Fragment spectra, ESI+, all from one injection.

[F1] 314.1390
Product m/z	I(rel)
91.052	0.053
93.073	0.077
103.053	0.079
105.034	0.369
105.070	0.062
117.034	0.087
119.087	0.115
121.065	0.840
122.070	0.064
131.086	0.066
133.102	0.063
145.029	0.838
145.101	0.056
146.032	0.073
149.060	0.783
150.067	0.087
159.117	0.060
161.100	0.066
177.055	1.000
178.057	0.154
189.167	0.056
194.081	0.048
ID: The ion is C18H20NO4+. (p = 1.00). Retention time: 268 s.
Annotated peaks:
  194.081 = C10H12NO3+
  177.055 = C10H9O3+
  159.117 = C12H15+
  149.060 = C9H9O2+
  145.101 = C11H13+
  145.029 = C9H5O2+
  133.102 = C10H13+
  131.086 = C10H11+
  121.065 = C8H9O+
  119.087 = C9H11+
  117.034 = C8H5O+
  105.070 = C8H9+
  105.034 = C7H5O+

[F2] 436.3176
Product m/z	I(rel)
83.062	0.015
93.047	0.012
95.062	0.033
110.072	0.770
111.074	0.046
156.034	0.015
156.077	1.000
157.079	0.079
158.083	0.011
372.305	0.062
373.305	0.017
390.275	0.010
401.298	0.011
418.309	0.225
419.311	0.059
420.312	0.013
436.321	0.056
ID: C24H42N3O4+; most likely C24H41N3O4 as [M+H]+. No structure assigned. (p = 0.99). Retention time: 345 s.
Annotated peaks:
  436.321 = C24H42N3O4+ precursor
  156.077 = C6H10N3O2+
  110.072 = C5H8N3+

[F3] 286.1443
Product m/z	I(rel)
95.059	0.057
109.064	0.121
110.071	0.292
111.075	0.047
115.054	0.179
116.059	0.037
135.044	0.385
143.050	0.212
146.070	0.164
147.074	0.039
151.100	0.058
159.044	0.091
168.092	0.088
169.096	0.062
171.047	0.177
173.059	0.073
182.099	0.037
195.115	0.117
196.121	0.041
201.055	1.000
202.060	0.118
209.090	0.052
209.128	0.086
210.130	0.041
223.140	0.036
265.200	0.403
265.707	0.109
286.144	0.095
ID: The ion is C17H20NO3+. (p = 1.00). Retention time: 364 s.
Annotated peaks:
  286.144 = C17H20NO3+ precursor
  201.055 = C12H9O3+
  159.044 = C10H7O2+
  143.050 = C10H7O+
  135.044 = C8H7O2+
  115.054 = C9H7+

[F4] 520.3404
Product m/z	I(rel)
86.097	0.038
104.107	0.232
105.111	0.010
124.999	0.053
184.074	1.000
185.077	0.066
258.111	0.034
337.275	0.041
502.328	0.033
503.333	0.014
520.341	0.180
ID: [M+H]+ of LPC 18:2, C26H50NO7P (rule-based lipid annotation). Double-bond position and branching are not determined. Retention time: 410 s.
Annotated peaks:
  520.341 = C26H51NO7P+ precursor
  337.275 = C21H37O3+
  184.074 = C5H15NO4P+
  124.999 = C2H6O4P+
  104.107 = C5H14NO+

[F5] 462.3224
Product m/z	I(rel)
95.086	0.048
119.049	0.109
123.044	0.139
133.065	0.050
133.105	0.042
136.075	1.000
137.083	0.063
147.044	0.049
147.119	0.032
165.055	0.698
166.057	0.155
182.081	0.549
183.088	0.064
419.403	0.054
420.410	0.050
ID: C27H44NO5+; most likely C27H43NO5 as [M+H]+. No structure assigned. (p = 0.99). Retention time: 410 s.
Annotated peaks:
  182.081 = C9H12NO3+
  165.055 = C9H9O3+
  147.044 = C9H7O2+
  136.075 = C8H10NO+
  133.065 = C9H9O+
  123.044 = C7H7O2+
  119.049 = C8H7O+
  95.086 = C7H11+

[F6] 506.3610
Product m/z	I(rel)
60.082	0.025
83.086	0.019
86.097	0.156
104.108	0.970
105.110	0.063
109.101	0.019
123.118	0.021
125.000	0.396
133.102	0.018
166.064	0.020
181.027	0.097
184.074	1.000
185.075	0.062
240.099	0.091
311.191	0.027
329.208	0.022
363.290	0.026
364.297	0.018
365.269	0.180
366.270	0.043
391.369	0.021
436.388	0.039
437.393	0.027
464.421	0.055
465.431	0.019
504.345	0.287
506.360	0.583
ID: [M+H]+ of LPC O-18:2, C26H52NO6P. (p = 0.93). Retention time: 419 s.
Annotated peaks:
  506.360 = C26H53NO6P+ precursor
  240.099 = C8H19NO5P+
  184.074 = C5H15NO4P+
  181.027 = C5H10O5P+
  125.000 = C2H6O4P+
  104.108 = C5H14NO+
  86.097 = C5H12N+

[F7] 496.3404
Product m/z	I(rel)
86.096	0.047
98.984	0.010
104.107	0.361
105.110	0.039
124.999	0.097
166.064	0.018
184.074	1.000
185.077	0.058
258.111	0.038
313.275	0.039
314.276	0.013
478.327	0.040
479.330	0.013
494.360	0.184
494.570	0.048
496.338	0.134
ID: Fragments are those of a lysophosphatidylcholine. Mass fits LPC 16:0, C24H50NO7P, as [M+H]+. Retention time: 423 s.
Annotated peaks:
  496.338 = C24H51NO7P+ precursor
  184.074 = C5H15NO4P+
  124.999 = C2H6O4P+
  104.107 = C5H14NO+
  86.096 = C5H12N+

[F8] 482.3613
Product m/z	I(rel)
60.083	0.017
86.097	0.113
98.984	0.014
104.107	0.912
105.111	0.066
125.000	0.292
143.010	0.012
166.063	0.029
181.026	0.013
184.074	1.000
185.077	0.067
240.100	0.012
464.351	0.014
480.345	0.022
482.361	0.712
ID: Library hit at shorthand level: LPC O-16:0 | C24H52NO6P | [M+H]+. The spectrum gives chain length, not branching or attachment site. Retention time: 431 s.
Annotated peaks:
  482.361 = C24H53NO6P+ precursor
  184.074 = C5H15NO4P+
  166.063 = C5H13NO3P+
  125.000 = C2H6O4P+
  104.107 = C5H14NO+
  98.984 = H4O4P+
  86.097 = C5H12N+

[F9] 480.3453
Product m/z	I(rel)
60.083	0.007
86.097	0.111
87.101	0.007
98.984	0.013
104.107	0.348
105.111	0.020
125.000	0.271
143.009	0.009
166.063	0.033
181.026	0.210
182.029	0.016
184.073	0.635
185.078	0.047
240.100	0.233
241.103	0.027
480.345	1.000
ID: The ion is C24H51NO6P+. (p = 1.00). Retention time: 434 s.
Annotated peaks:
  480.345 = C24H51NO6P+ precursor
  240.100 = C8H19NO5P+
  184.073 = C5H15NO4P+
  181.026 = C5H10O5P+
  166.063 = C5H13NO3P+
  125.000 = C2H6O4P+
  104.107 = C5H14NO+
  86.097 = C5H12N+

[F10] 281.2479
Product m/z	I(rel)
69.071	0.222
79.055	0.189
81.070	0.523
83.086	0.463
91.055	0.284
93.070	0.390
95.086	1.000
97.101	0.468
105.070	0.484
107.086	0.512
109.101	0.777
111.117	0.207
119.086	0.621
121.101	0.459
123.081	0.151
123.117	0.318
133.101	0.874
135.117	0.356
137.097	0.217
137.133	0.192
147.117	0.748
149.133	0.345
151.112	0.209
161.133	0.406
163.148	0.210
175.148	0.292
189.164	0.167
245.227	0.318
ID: The ion is C18H33O2+. (p = 1.00). Retention time: 438 s.
Annotated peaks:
  245.227 = C18H29+
  163.148 = C12H19+
  151.112 = C10H15O+
  149.133 = C11H17+
  147.117 = C11H15+
  137.133 = C10H17+
  137.097 = C9H13O+
  135.117 = C10H15+
  133.101 = C10H13+
  123.117 = C9H15+
  123.081 = C8H11O+
  121.101 = C9H13+
  119.086 = C9H11+
  111.117 = C8H15+
  109.101 = C8H13+
  107.086 = C8H11+
  105.070 = C8H9+
  97.101 = C7H13+
  95.086 = C7H11+
  93.070 = C7H9+
  91.055 = C7H7+
  83.086 = C6H11+
  81.070 = C6H9+
  79.055 = C6H7+

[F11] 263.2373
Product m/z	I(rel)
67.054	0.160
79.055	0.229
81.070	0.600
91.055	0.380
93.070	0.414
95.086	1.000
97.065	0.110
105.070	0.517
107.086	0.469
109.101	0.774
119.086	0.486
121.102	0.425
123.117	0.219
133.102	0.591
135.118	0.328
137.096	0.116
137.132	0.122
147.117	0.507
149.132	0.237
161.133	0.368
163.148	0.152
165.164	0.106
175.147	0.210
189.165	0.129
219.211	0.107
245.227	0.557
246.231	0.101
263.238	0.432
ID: The ion is C18H31O+. (p = 1.00). Retention time: 438 s.
Annotated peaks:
  263.238 = C18H31O+ precursor
  245.227 = C18H29+
  219.211 = C16H27+
  189.165 = C14H21+
  165.164 = C12H21+
  163.148 = C12H19+
  161.133 = C12H17+
  149.132 = C11H17+
  147.117 = C11H15+
  137.132 = C10H17+
  137.096 = C9H13O+
  135.118 = C10H15+
  133.102 = C10H13+
  123.117 = C9H15+
  121.102 = C9H13+
  119.086 = C9H11+
  109.101 = C8H13+
  107.086 = C8H11+
  105.070 = C8H9+
  97.065 = C6H9O+
  95.086 = C7H11+
  93.070 = C7H9+
  91.055 = C7H7+
  81.070 = C6H9+
  79.055 = C6H7+
  67.054 = C5H7+

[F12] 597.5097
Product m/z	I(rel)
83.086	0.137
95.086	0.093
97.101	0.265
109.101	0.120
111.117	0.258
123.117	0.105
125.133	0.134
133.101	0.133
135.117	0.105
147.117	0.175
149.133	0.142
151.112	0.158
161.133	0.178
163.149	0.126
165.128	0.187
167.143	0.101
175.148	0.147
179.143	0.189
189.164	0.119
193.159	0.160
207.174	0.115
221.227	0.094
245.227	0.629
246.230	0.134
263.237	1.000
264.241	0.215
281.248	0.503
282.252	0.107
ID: The ion is C36H69O6+. (p = 0.99). Retention time: 439 s.
Annotated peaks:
  281.248 = C18H33O2+
  263.237 = C18H31O+
  245.227 = C18H29+
  221.227 = C16H29+
  207.174 = C14H23O+
  193.159 = C13H21O+
  189.164 = C14H21+
  179.143 = C12H19O+
  175.148 = C13H19+
  167.143 = C11H19O+
  165.128 = C11H17O+
  163.149 = C12H19+
  161.133 = C12H17+
  151.112 = C10H15O+
  149.133 = C11H17+
  147.117 = C11H15+
  135.117 = C10H15+
  133.101 = C10H13+
  125.133 = C9H17+
  123.117 = C9H15+
  111.117 = C8H15+
  109.101 = C8H13+
  97.101 = C7H13+
  95.086 = C7H11+
  83.086 = C6H11+

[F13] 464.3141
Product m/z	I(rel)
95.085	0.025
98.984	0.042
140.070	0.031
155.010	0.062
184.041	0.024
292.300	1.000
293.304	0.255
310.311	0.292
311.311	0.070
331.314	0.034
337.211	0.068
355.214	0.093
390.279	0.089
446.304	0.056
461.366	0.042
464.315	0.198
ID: C23H47NO6P+; most likely C23H46NO6P as [M+H]+. No structure assigned. (p = 0.98). Retention time: 443 s.
Annotated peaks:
  464.315 = C23H47NO6P+ precursor
  446.304 = C23H45NO5P+
  310.311 = C20H40NO+
  292.300 = C20H38N+
  155.010 = C3H8O5P+
  98.984 = H4O4P+
Candidates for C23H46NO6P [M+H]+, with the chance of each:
  CCCCCC=CCC=CCCCCCCCCNCCOP(=O)(O)OCC(O)CO (in silico) 0.14
  none of these 0.86

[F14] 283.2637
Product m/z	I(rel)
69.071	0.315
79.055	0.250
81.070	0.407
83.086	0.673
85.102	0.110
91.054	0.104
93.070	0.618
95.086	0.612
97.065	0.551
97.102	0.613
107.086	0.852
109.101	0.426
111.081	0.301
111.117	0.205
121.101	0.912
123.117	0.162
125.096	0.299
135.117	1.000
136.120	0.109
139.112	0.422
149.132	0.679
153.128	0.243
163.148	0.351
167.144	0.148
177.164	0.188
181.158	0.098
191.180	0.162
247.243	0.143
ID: The ion is C18H35O2+. (p = 1.00). Retention time: 462 s.
Annotated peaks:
  247.243 = C18H31+
  181.158 = C12H21O+
  167.144 = C11H19O+
  153.128 = C10H17O+
  149.132 = C11H17+
  139.112 = C9H15O+
  135.117 = C10H15+
  125.096 = C8H13O+
  123.117 = C9H15+
  121.101 = C9H13+
  111.117 = C8H15+
  111.081 = C7H11O+
  109.101 = C8H13+
  107.086 = C8H11+
  97.102 = C7H13+
  97.065 = C6H9O+
  95.086 = C7H11+
  93.070 = C7H9+
  91.054 = C7H7+
  85.102 = C6H13+
  83.086 = C6H11+
  81.070 = C6H9+
  79.055 = C6H7+
  69.071 = C5H9+

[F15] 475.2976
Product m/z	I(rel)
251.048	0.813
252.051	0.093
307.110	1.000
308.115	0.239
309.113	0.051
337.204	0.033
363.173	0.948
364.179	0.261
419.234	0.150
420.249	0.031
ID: C28H44O4P+; most likely C28H43O4P as [M+H]+. No structure assigned. Class: Organic phosphoric acids and derivatives. (p = 0.90). Retention time: 496 s.
Annotated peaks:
  419.234 = C24H36O4P+
  363.173 = C20H28O4P+
  307.110 = C16H20O4P+
Candidates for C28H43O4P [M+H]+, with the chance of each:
  bis(2,4-ditert-butylphenyl) hydrogen phosphate, CC(C)(C)c1ccc(OP(=O)(O)Oc2ccc(C(C)(C)C)cc2C(C)(C)C)c(C(C)(C)C)c1 0.30
  bis(2,6-ditert-butylphenyl) hydrogen phosphate, CC(C)(C)c1cccc(C(C)(C)C)c1OP(=O)(O)Oc1c(C(C)(C)C)cccc1C(C)(C)C 0.07
  CC(C)(C)CC(C)(C)c1ccc(OP(=O)(O)Oc2ccc(C(C)(C)CC(C)(C)C)cc2)cc1 0.04
  bis(3,5-ditert-butylphenyl) hydrogen phosphate, CC(C)(C)c1cc(OP(=O)(O)Oc2cc(C(C)(C)C)cc(C(C)(C)C)c2)cc(C(C)(C)C)c1 0.03
  none of these 0.56

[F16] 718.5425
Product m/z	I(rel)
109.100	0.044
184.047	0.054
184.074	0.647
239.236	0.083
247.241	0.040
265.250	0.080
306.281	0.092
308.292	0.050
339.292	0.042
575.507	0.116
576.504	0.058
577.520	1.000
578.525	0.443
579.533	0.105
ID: The ion is C39H77NO8P+. Class: Glycerophospholipids. (p = 1.00). Retention time: 502 s.
Annotated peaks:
  579.533 = C37H71O4+
  577.520 = C37H69O4+
  306.281 = C20H36NO+
  239.236 = C16H31O+
  184.074 = C5H15NO4P+
  109.100 = C8H13+

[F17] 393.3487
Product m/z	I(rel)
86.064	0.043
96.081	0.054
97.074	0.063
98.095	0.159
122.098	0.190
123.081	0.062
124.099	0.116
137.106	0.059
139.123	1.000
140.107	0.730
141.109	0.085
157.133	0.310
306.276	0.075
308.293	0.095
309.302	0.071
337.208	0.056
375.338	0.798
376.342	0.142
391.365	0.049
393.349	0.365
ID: The ion is C24H45N2O2+. (p = 0.93). Retention time: 504 s.
Annotated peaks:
  393.349 = C24H45N2O2+ precursor
  375.338 = C24H43N2O+
  157.133 = C8H17N2O+
  140.107 = C8H14NO+
  139.123 = C8H15N2+
  123.081 = C8H11O+
  96.081 = C6H10N+

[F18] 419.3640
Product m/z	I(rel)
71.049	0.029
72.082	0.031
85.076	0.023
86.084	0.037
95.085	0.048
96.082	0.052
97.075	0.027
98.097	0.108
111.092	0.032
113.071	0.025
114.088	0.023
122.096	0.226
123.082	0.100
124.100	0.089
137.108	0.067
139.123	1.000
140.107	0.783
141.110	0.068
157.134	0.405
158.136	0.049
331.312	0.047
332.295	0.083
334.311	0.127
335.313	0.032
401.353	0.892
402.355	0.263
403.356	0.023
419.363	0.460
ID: Tentative composition C26H47N2O2+. (p = 0.90). Retention time: 518 s.
Annotated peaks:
  419.363 = C26H47N2O2+ precursor
  401.353 = C26H45N2O+
  334.311 = C22H40NO+
  332.295 = C22H38NO+
  331.312 = C22H39N2+
  157.134 = C8H17N2O+
  140.107 = C8H14NO+
  139.123 = C8H15N2+
  137.108 = C8H13N2+
  122.096 = C8H12N+
  98.097 = C6H12N+
  96.082 = C6H10N+
  95.085 = C7H11+

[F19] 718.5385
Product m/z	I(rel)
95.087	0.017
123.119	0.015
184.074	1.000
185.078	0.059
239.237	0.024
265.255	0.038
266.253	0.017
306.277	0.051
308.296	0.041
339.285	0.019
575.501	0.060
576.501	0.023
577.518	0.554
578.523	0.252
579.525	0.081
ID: The ion is C39H77NO8P+. (p = 1.00). Retention time: 523 s.
Annotated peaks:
  577.518 = C37H69O4+
  308.296 = C20H38NO+
  184.074 = C5H15NO4P+

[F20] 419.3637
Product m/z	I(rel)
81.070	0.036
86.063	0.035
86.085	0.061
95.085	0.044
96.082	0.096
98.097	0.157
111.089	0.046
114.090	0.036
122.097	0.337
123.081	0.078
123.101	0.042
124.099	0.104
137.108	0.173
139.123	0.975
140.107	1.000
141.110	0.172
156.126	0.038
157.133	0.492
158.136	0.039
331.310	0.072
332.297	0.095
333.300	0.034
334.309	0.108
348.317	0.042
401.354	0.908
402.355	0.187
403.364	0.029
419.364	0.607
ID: Tentative composition C26H47N2O2+. (p = 0.90). Retention time: 524 s.
Annotated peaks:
  419.364 = C26H47N2O2+ precursor
  401.354 = C26H45N2O+
  332.297 = C22H38NO+
  331.310 = C22H39N2+
  157.133 = C8H17N2O+
  140.107 = C8H14NO+
  139.123 = C8H15N2+
  137.108 = C8H13N2+
  123.081 = C8H11O+
  122.097 = C8H12N+
  98.097 = C6H12N+
  96.082 = C6H10N+
  95.085 = C7H11+

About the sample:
Source given for the study: food metagenome
Instrument: maXis
Preparation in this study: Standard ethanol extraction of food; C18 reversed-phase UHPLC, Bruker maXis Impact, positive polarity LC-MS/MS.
Method: C18 RP-UHPLC, positive polarity, maXis Impact
Material: food
Extract: ethanol
Project: GFOP - Food - Plate9 complex
